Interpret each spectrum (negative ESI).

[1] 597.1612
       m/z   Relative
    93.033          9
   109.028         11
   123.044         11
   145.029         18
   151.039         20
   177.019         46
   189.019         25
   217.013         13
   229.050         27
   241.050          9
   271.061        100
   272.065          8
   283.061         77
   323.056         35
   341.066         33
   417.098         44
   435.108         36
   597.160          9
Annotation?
Likely formula C30H30O13 ([M-H]-, ion C30H29O13-). Confidence 1.00. CE 27.5.
Fragment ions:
- 229.050 C13H9O4-
- 241.050 C14H9O4-
- 271.061 C15H11O5-
- 283.061 C16H11O5-
- 323.056 C18H11O6-
- 341.066 C18H13O7-
- 417.098 C24H17O7-
- 435.108 C24H19O8-
- 597.160 C30H29O13- (precursor)

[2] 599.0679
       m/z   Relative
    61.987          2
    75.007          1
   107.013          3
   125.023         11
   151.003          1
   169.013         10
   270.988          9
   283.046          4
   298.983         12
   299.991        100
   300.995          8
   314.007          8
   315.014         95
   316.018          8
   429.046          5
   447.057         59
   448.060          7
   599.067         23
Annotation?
Likely formula C27H20O16 ([M-H]-, ion C27H19O16-). Confidence 1.00. CE 27.5.
Fragment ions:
- 429.046 C20H13O11-
- 447.057 C20H15O12-
- 599.067 C27H19O16- (precursor)
Chance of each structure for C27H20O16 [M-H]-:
- COc1c(OC2OCC(OC(=O)c3cc(O)c(O)c(O)c3)C(O)C2O)cc2c(=O)oc3c(O)c(O)cc4c(=O)oc1c2c34 0.12
- COc1c(O)cc2c(=O)oc3c(O)c(OC4OCC(O)C(OC(=O)c5cc(O)c(O)c(O)c5)C4O)cc4c(=O)oc1c2c34 (in silico) 0.05
- not listed 0.83

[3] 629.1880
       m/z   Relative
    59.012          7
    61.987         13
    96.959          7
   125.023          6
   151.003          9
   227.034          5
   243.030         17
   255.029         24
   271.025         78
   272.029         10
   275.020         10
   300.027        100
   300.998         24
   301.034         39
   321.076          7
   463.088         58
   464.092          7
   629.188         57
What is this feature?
The ion is C31H33O14-. Confidence 1.00. CE 27.5.
Fragment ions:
- 227.034 C13H7O4-
- 243.030 C13H7O5-
- 275.020 C13H7O7-
- 300.027 C15H8O7-•
- 463.088 C21H19O12-
- 629.188 C31H33O14- (precursor)

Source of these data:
Study organism: Carya illinoinensis
Acquired on: Q Exactive
Study: Reference metabolome of Carya illinoinensis, several tissues, redundant spectra removed
